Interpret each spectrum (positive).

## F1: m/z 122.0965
{60.9869, 34}; {67.0546, 63} = C5H7+ (C3H5N lost); {72.9375, 134}; {78.9973, 59}; {90.9479, 53}; {95.0491, 82}; {97.0077, 309}; {99.0032, 63}; {104.0086, 32}; {105.0700, 999} = C8H9+ (NH3 lost); {106.0732, 57}; {116.9664, 53}; {122.0965, 103} = precursor
Call: The ion is C8H12N+. Observed at 38 s.

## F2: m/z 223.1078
{55.0547, 70} = C4H7+ (C7H8N2O3 lost); {67.0740, 58}; {69.9423, 48}; {87.0440, 58} = C4H7O2+ (C7H8N2O lost); {94.0652, 53} = C6H8N+ (C5H7NO3 lost); {101.0598, 113} = C5H9O2+ (C6H6N2O lost); {120.0809, 999} = C8H10N+ (C3H5NO3 lost); {122.0960, 127} = C8H12N+ (C3H3NO3 lost); {124.0754, 84} = C7H10NO+ (C4H5NO2 lost); {166.0865, 488} = C9H12NO2+ (C2H3NO lost); {177.1024, 184} = C10H13N2O+ (CH2O2 lost); {223.1090, 83} = precursor
Call: Glycyl-phenylalanine, NCC(=O)NC(Cc1ccccc1)C(=O)O or a close isomer (C11H14N2O3, [M+H]+). Likely class: Carboxylic acids and derivatives. Observed at 47 s.
Ranked candidates for C11H14N2O3 [M+H]+: Glycyl-phenylalanine, NCC(=O)NC(Cc1ccccc1)C(=O)O (0.90); other (0.10)

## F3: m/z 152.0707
{56.9653, 95}; {59.0735, 66}; {70.9421, 80}; {79.0545, 78} = C6H7+ (C2H3NO2 lost); {81.0701, 121} = C6H9+ (C2HNO2 lost); {82.9333, 63}; {96.0810, 85} = C6H10N+ (C2O2 lost); {107.0494, 120} = C7H7O+ (CH3NO lost); {110.0602, 111} = C6H8NO+ (C2H2O lost); {111.9684, 195}; {124.0757, 971} = C7H10NO+ (CO lost); {125.0597, 122} = C7H9O2+ (HCN lost); {129.9792, 64}; {152.0706, 999} = precursor
Call: The ion is C8H10NO2+. Observed at 47 s.
Ranked candidates for C8H9NO2 [M+H]+: 4,5,6,7-tetrahydroisoindole-1,3-dione, O=C1NC(=O)C2=C1CCCC2 (0.19); other (0.81)

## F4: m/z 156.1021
{67.0547, 185} = C5H7+ (C3H7NO2 lost); {72.9374, 103}; {93.0699, 141} = C7H9+ (CH5NO2 lost); {95.0857, 151} = C7H11+ (CH3NO2 lost); {110.0713, 168}; {110.0964, 318} = C7H12N+ (CH2O2 lost); {111.0806, 88} = C7H11O+ (CH3NO lost); {112.0756, 293} = C6H10NO+ (C2H4O lost); {115.9642, 82}; {120.0814, 88} = C8H10N+ (2 H2O lost); {138.0553, 140}; {138.0915, 999} = C8H12NO+ (H2O lost); {139.0755, 430} = C8H11O2+ (NH3 lost); {156.1021, 909} = precursor
Call: The ion is C8H14NO2+. Observed at 49 s.

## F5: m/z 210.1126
{69.0703, 69} = C5H9+ (C6H7NO3 lost); {84.9598, 93}; {96.0445, 654} = C5H6NO+ (C6H10O2 lost); {186.9654, 102}; {192.1017, 77} = C11H14NO2+ (H2O lost); {210.1123, 999} = precursor
Call: C11H16NO3+; most likely C11H15NO3 as [M+H]+. No structure assigned. Observed at 65 s.
Ranked candidates for C11H15NO3 [M+H]+: 6-(4-oxo-1-pyridinyl)hexanoic acid, O=C(O)CCCCCn1ccc(=O)cc1 (0.43); 6-pyridin-3-yloxyhexanoic acid, O=C(O)CCCCCOc1cccnc1 (0.09); other (0.48)

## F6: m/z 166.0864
{84.9600, 243}; {93.0700, 46} = C7H9+ (C2H3NO2 lost); {95.0855, 137} = C7H11+ (C2HNO2 lost); {102.9709, 57}; {105.0692, 51} = C8H9+ (CH3NO2 lost); {107.0862, 43} = C8H11+ (CHNO2 lost); {110.0968, 54} = C7H12N+ (C2O2 lost); {121.0289, 55} = C7H5O2+ (C2H7N lost); {121.1016, 43}; {123.0917, 51}; {138.0916, 999} = C8H12NO+ (CO lost); {140.9169, 55}; {142.9668, 140}; {166.0863, 739} = precursor
Call: The ion is C9H12NO2+. Observed at 92 s.

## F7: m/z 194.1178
{58.0657, 185} = C3H8N+ (C8H8O2 lost); {84.9600, 103}; {107.0491, 35} = C7H7O+ (C4H9NO lost); {135.0443, 643} = C8H7O2+ (C3H9N lost); {188.9247, 30}; {194.1178, 999} = precursor
Call: The ion is C11H16NO2+. Observed at 95 s.
Ranked candidates for C11H16NO2 [M]+: (4-carboxyphenyl)methyl-trimethylazanium, C[N+](C)(C)Cc1ccc(C(=O)O)cc1 (0.32); (3-carboxyphenyl)methyl-trimethylazanium, C[N+](C)(C)Cc1cccc(C(=O)O)c1 (0.05); other (0.63)

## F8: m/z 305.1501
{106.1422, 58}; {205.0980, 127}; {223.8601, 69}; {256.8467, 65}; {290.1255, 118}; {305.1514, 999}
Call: Unassigned. Observed at 111 s.

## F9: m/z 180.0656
{51.9427, 34}; {65.9886, 35}; {94.0652, 999} = C6H8N+ (C3H2O3 lost); {95.0685, 63}; {101.9338, 42}; {105.0698, 47} = C8H9+ (CHNO3 lost); {118.8748, 49}; {119.0843, 44}; {136.0758, 153} = C8H10NO+ (CO2 lost); {138.0549, 86} = C7H8NO2+ (C2H2O lost); {162.0556, 111} = C9H8NO2+ (H2O lost); {180.0657, 502} = precursor
Call: Best structure, with high confidence: 4-Acetamidobenzoic acid, CC(=O)Nc1ccc(C(=O)O)cc1 (C9H9NO3, [M+H]+). Observed at 117 s.
Ranked candidates for C9H9NO3 [M+H]+: 4-Acetamidobenzoic acid, CC(=O)Nc1ccc(C(=O)O)cc1 (0.90); other (0.10)

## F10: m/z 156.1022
{55.0548, 48} = C4H7+ (C4H7NO2 lost); {67.0548, 216} = C5H7+ (C3H7NO2 lost); {69.0704, 67} = C5H9+ (C3H5NO2 lost); {72.9372, 65}; {93.0701, 83} = C7H9+ (CH5NO2 lost); {95.0857, 346} = C7H11+ (CH3NO2 lost); {110.0716, 117}; {111.0806, 105} = C7H11O+ (CH3NO lost); {113.9639, 64}; {114.9657, 47}; {115.9641, 119}; {138.0913, 69} = C8H12NO+ (H2O lost); {139.0755, 999} = C8H11O2+ (NH3 lost); {156.1021, 488} = precursor
Call: The ion is C8H14NO2+. Observed at 121 s.

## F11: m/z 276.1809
{56.0001, 32}; {62.0603, 33}; {63.0200, 35}; {72.0446, 50} = C3H6NO+; {89.8959, 35}; {140.0768, 36}; {198.1488, 135} = C11H20NO2+ (C2H6O3 lost); {216.1595, 999} = C11H22NO3+ (C2H4O2 lost); {217.1631, 68}; {259.1402, 47}; {276.1803, 364} = precursor
Call: C13H26NO5+; most likely C13H25NO5 as [M+H]+. No structure assigned. Observed at 129 s.

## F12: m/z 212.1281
{55.0547, 84} = C4H7+ (C7H11NO3 lost); {69.0701, 68} = C5H9+ (C6H9NO3 lost); {83.0493, 61} = C5H7O+ (C6H11NO2 lost); {84.9599, 124}; {95.0491, 78} = C6H7O+ (C5H11NO2 lost); {99.0439, 49} = C5H7O2+ (C6H11NO lost); {100.0759, 98} = C5H10NO+ (C6H8O2 lost); {101.0598, 203} = C5H9O2+ (C6H9NO lost); {109.1007, 52} = C8H13+ (C3H5NO3 lost); {112.0758, 999} = C6H10NO+ (C5H8O2 lost); {113.0787, 63}; {166.1230, 263} = C10H16NO+ (CH2O2 lost); {194.1171, 485} = C11H16NO2+ (H2O lost); {212.1276, 395} = precursor
Call: The ion is C11H18NO3+. Observed at 132 s.

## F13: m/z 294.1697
{50.0288, 68}; {68.9005, 66}; {82.9130, 71}; {87.0441, 102} = C4H7O2+; {190.1226, 304} = C12H16NO+ (C4H8O3 lost); {208.1339, 247} = C12H18NO2+ (C4H6O2 lost); {213.1900, 72}; {294.1703, 999} = precursor
Call: The ion is C16H24NO4+. Observed at 138 s.

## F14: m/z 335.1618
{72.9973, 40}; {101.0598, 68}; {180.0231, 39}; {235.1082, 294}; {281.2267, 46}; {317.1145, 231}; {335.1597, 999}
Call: No confident match or formula. Observed at 142 s.

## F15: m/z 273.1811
{81.0448, 23} = C4H5N2+ (C9H20O4 lost); {150.1281, 21} = C10H16N+ (C3H9NO4 lost); {182.1542, 33} = C11H20NO+ (C2H5NO3 lost); {184.1332, 22} = C10H18NO2+ (C3H7NO2 lost); {191.1542, 20} = C12H19N2+ (CH6O4 lost); {192.1388, 21} = C12H18NO+ (CH7NO3 lost); {193.1215, 43} = C12H17O2+ (CH8N2O2 lost); {194.1170, 24} = C11H16NO2+ (C2H9NO2 lost); {210.1489, 58} = C12H20NO2+ (CH5NO2 lost); {211.1328, 44} = C12H19O3+ (CH6N2O lost); {219.1493, 111} = C13H19N2O+ (3 H2O lost); {237.1599, 59} = C13H21N2O2+ (2 H2O lost); {255.1703, 156} = C13H23N2O3+ (H2O lost); {273.1811, 999} = precursor
Call: C13H25N2O4+; most likely C13H24N2O4 as [M+H]+. No structure assigned. Observed at 142 s.

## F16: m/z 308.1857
{55.0547, 97} = C4H7+; {80.0497, 83} = C5H6N+; {101.0599, 203} = C5H9O2+; {105.0333, 53} = C7H5O+; {122.0603, 314} = C7H8NO+ (C10H18O3 lost); {140.0708, 67} = C7H10NO2+ (C10H16O2 lost); {166.0840, 39}; {190.1228, 255} = C12H16NO+ (C5H10O3 lost); {208.1333, 234} = C12H18NO2+ (C5H8O2 lost); {291.2078, 60}; {308.1856, 999} = precursor
Call: Best ion formula, uncertain: C17H26NO4+. Observed at 142 s.

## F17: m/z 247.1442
{55.0547, 29} = C4H7+ (C10H12N2O2 lost); {101.0597, 41} = C5H9O2+ (C9H10N2 lost); {119.9490, 24}; {130.0652, 51} = C9H8N+ (C5H11NO2 lost); {147.0918, 128} = C9H11N2+ (C5H8O2 lost); {148.1115, 28} = C10H14N+ (C4H5NO2 lost); {186.1492, 52}; {229.1336, 135} = C14H17N2O+ (H2O lost); {247.1444, 999} = precursor
Call: The ion is C14H19N2O2+. Observed at 142 s.

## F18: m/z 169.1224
{67.0545, 487} = C5H7+ (C5H10O2 lost); {71.0494, 699} = C4H7O+ (C6H10O lost); {79.0543, 308} = C6H7+ (C4H10O2 lost); {81.0701, 774} = C6H9+ (C4H8O2 lost); {85.0650, 672} = C5H9O+ (C5H8O lost); {91.0544, 374} = C7H7+ (C3H10O2 lost); {109.0647, 999} = C7H9O+ (C3H8O lost); {109.1013, 402} = C8H13+ (C2H4O2 lost); {111.0440, 358} = C6H7O2+ (C4H10 lost); {111.0804, 666} = C7H11O+ (C3H6O lost); {123.0805, 405} = C8H11O+ (C2H6O lost); {125.0312, 272}; {146.9820, 273}; {151.1120, 542} = C10H15O+ (H2O lost)
Call: The ion is C10H17O2+. Observed at 144 s.

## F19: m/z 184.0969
{110.0602, 53} = C6H8NO+ (C3H6O2 lost); {122.0965, 37}; {124.0758, 999} = C7H10NO+ (C2H4O2 lost); {125.0789, 31}; {138.0914, 265} = C8H12NO+ (CH2O2 lost); {166.0864, 252} = C9H12NO2+ (H2O lost); {184.0970, 540} = precursor
Call: C9H14NO3+; most likely C9H13NO3 as [M+H]+. No structure assigned. Observed at 146 s.
Ranked candidates for C9H13NO3 [M+H]+: CC1(C)OC(=O)C2C(=O)NCCC21 (0.07); O=C(O)CC12CCCN1C(=O)CC2 (in silico) (0.04); other (0.89)

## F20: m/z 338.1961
{50.9976, 29}; {55.0546, 55} = C4H7+; {79.9117, 31}; {90.9626, 33}; {101.0598, 62} = C5H9O2+; {202.1230, 65} = C13H16NO+ (C5H12O4 lost); {220.1333, 183} = C13H18NO2+ (C5H10O3 lost); {238.1436, 167} = C13H20NO3+ (C5H8O2 lost); {338.1967, 999} = precursor
Call: The ion is C18H28NO5+. Observed at 146 s.
Ranked candidates for C18H27NO5 [M+H]+: Neosarranicine, CC=C(C)C(=O)OC1CCN2CCC(COC(=O)C(=CC)CO)C12 (0.11); 3,6-tigloyloxy-7-hydroxytropane, CC=C(C)C(=O)OC1CC2C(O)C(OC(=O)C(C)=CC)C(C1)N2C (0.06); other (0.83)

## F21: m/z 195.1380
{81.0701, 90} = C6H9+ (C6H10O2 lost); {84.9598, 89}; {93.0700, 195} = C7H9+ (C5H10O2 lost); {95.0857, 123} = C7H11+ (C5H8O2 lost); {107.0857, 224} = C8H11+ (C4H8O2 lost); {121.1014, 66} = C9H13+ (C3H6O2 lost); {133.1009, 100} = C10H13+ (C2H6O2 lost); {135.0441, 187}; {135.0803, 78} = C9H11O+ (C3H8O lost); {135.1168, 999} = C10H15+ (C2H4O2 lost); {149.1326, 96} = C11H17+ (CH2O2 lost); {159.1170, 92} = C12H15+ (2 H2O lost); {177.1275, 337} = C12H17O+ (H2O lost); {195.1380, 219} = precursor
Call: The ion is C12H19O2+. Likely class: Lactones. Observed at 147 s.

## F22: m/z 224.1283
{81.0697, 44} = C6H9+ (C6H9NO3 lost); {93.0700, 60} = C7H9+ (C5H9NO3 lost); {97.0649, 40} = C6H9O+ (C6H9NO2 lost); {100.0757, 596} = C5H10NO+ (C7H8O2 lost); {121.0646, 44} = C8H9O+ (C4H9NO2 lost); {125.0600, 120} = C7H9O2+ (C5H9NO lost); {142.0865, 53} = C7H12NO2+ (C5H6O lost); {154.0863, 43} = C8H12NO2+ (C4H6O lost); {165.0553, 80} = C9H9O3+ (C3H9N lost); {180.1018, 63} = C10H14NO2+ (C2H4O lost); {205.1219, 43}; {206.1186, 40} = C12H16NO2+ (H2O lost); {207.1483, 56}; {224.1281, 999} = precursor
Call: The ion is C12H18NO3+. Observed at 147 s.

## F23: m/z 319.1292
{229.0974, 107} = C13H13N2O2+ (C3H6O3 lost); {243.1128, 342} = C14H15N2O2+ (C2H4O3 lost); {244.0968, 99} = C14H14NO3+ (C2H5NO2 lost); {255.1132, 152} = C15H15N2O2+ (CH2O2 + H2O lost); {258.1705, 181}; {271.1075, 136} = C15H15N2O3+ (CH4O2 lost); {273.0760, 50} = C15H13O5+ (CH6N2 lost); {273.1234, 999} = C15H17N2O3+ (CH2O2 lost); {274.1060, 63}; {275.1385, 83} = C15H19N2O3+ (CO2 lost); {283.1077, 73} = C16H15N2O3+ (2 H2O lost); {290.1022, 174} = C15H16NO5+ (CH3N lost); {301.1189, 121} = C16H17N2O4+ (H2O lost); {319.1285, 325} = precursor
Call: C16H19N2O5+; most likely C16H18N2O5 as [M+H]+. No structure assigned. Observed at 150 s.
Ranked candidates for C16H18N2O5 [M+H]+: COc1ccc2[nH]c3c(c2c1)CCNC3(CCC(=O)O)C(=O)O (0.24); other (0.76)

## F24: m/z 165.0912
{67.0546, 102} = C5H7+ (C5H6O2 lost); {91.0544, 97} = C7H7+ (C3H6O2 lost); {93.0701, 109} = C7H9+ (C3H4O2 lost); {95.0492, 312} = C6H7O+ (C4H6O lost); {95.0856, 123} = C7H11+ (C3H2O2 lost); {109.0645, 91} = C7H9O+ (C3H4O lost); {109.1012, 323} = C8H13+ (C2O2 lost); {119.0857, 171} = C9H11+ (CH2O2 lost); {120.0808, 98}; {137.0961, 999} = C9H13O+ (CO lost); {141.9778, 207}; {147.0437, 113}; {147.0803, 106} = C10H11O+ (H2O lost); {165.0909, 421} = precursor
Call: The ion is C10H13O2+. Observed at 151 s.

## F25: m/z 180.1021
{55.0548, 119} = C4H7+ (C6H7NO2 lost); {56.9652, 48}; {80.0497, 413} = C5H6N+ (C5H8O2 lost); {83.0494, 84} = C5H7O+ (C5H7NO lost); {93.0699, 56} = C7H9+ (C3H5NO2 lost); {94.0652, 49} = C6H8N+ (C4H6O2 lost); {101.0600, 208} = C5H9O2+ (C5H5N lost); {120.0807, 59} = C8H10N+ (C2H4O2 lost); {121.1010, 79} = C9H13+ (CHNO2 lost); {134.0963, 56} = C9H12N+ (CH2O2 lost); {135.0802, 46} = C9H11O+ (CH3NO lost); {150.0915, 333} = C9H12NO+ (CH2O lost); {163.1117, 67}; {180.1020, 999} = precursor
Call: The ion is C10H14NO2+. Observed at 152 s.

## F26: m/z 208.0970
{55.0548, 461} = C4H7+ (C7H7NO3 lost); {59.0497, 93} = C3H7O+ (C8H7NO2 lost); {80.0497, 231} = C5H6N+ (C6H8O3 lost); {83.0493, 167} = C5H7O+ (C6H7NO2 lost); {101.0598, 557} = C5H9O2+ (C6H5NO lost); {108.0445, 999} = C6H6NO+ (C5H8O2 lost); {120.0809, 410} = C8H10N+ (C3H4O3 lost); {122.0601, 358} = C7H8NO+ (C4H6O2 lost); {148.0756, 185} = C9H10NO+ (C2H4O2 lost); {150.0909, 224} = C9H12NO+ (C2H2O2 lost); {151.1118, 88}; {162.0915, 198} = C10H12NO+ (CH2O2 lost); {180.1021, 405} = C10H14NO2+ (CO lost); {208.0968, 160} = precursor
Call: The ion is C11H14NO3+. Observed at 153 s.
Ranked candidates: 5-[2-formyl-5-(hydroxymethyl)pyrrol-1-yl]pentanoic acid, O=Cc1ccc(CO)n1CCCCC(=O)O as [M+H-H2O]+ (in silico) (0.06); CC(C)C1C(=O)OCc2ccc(C=O)n21 as [M+H]+ (0.06); CC(CC(=O)O)Cn1c(C=O)ccc1CO as [M+H-H2O]+ (in silico) (0.03); other (0.85)

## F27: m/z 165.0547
{72.0447, 133}; {91.0543, 136} = C7H7+ (C2H2O3 lost); {105.0700, 96}; {119.0494, 204} = C8H7O+ (CH2O2 lost); {119.0856, 111}; {120.0805, 76}; {121.1012, 92}; {123.0804, 82}; {136.0759, 236}; {137.0961, 121}; {141.9781, 152}; {147.0441, 999} = C9H7O2+ (H2O lost); {147.0802, 130}; {165.0544, 91} = precursor
Call: The ion is C9H9O3+. Observed at 153 s.

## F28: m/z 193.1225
{58.0656, 115}; {91.0545, 103} = C7H7+ (C5H10O2 lost); {93.0701, 72} = C7H9+ (C5H8O2 lost); {105.0701, 118} = C8H9+ (C4H8O2 lost); {107.0858, 52} = C8H11+ (C4H6O2 lost); {119.0856, 75} = C9H11+ (C3H6O2 lost); {131.0856, 76} = C10H11+ (C2H6O2 lost); {133.1012, 999} = C10H13+ (C2H4O2 lost); {135.0441, 297} = C8H7O2+ (C4H10 lost); {147.1170, 209} = C11H15+ (CH2O2 lost); {151.1120, 53} = C10H15O+ (C2H2O lost); {175.1117, 176} = C12H15O+ (H2O lost); {176.0702, 119}; {193.1222, 337} = precursor
Call: The ion is C12H17O2+. Observed at 154 s.

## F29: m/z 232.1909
{69.0703, 51} = C5H9+ (C7H17NO3 lost); {81.0701, 119} = C6H9+ (C6H17NO3 lost); {83.0857, 82} = C6H11+ (C6H15NO3 lost); {95.0856, 192} = C7H11+ (C5H15NO3 lost); {119.0852, 74} = C9H11+ (C3H15NO3 lost); {130.0656, 47}; {133.1012, 62} = C10H13+ (C2H13NO3 lost); {137.1326, 69} = C10H17+ (C2H9NO3 lost); {161.1328, 255} = C12H17+ (H9NO3 lost); {179.1424, 113} = C12H19O+ (2 H2O + NH3 lost); {196.1696, 192} = C12H22NO+ (2 H2O lost); {214.1803, 999} = C12H24NO2+ (H2O lost); {215.1838, 54}; {232.1910, 391} = precursor
Call: C12H26NO3+; most likely C12H25NO3 as [M+H]+. No structure assigned. Observed at 155 s.

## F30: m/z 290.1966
{55.0548, 84} = C4H7+; {84.0810, 97} = C5H10N+; {95.0857, 120} = C7H11+ (C7H17NO5 lost); {100.0757, 232} = C5H10NO+ (C9H18O4 lost); {101.0598, 303} = C5H9O2+ (C9H19NO3 lost); {112.1122, 83} = C7H14N+ (C7H14O5 lost); {118.0865, 80} = C5H12NO2+ (C9H16O3 lost); {130.1224, 134} = C7H16NO+ (C7H12O4 lost); {152.0710, 118} = C8H10NO2+ (C6H18O3 lost); {188.0917, 141} = C8H14NO4+ (C6H14O lost); {212.1644, 518} = C12H22NO2+ (C2H6O3 lost); {230.1751, 736} = C12H24NO3+ (C2H4O2 lost); {272.1857, 228} = C14H26NO4+ (H2O lost); {290.1974, 999} = precursor
Call: C14H28NO5+; most likely C14H27NO5 as [M+H]+. No structure assigned. Observed at 156 s.

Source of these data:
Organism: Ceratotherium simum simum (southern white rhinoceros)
Mass spectrometer: Q Exactive
Run details: material: feces; method: C18 reverse phase, positive ESI, Q Exactive; extract: methanol-water (1:1); sex: female; health: healthy
Study: SD Zoo - Rhino fecal samples 2019
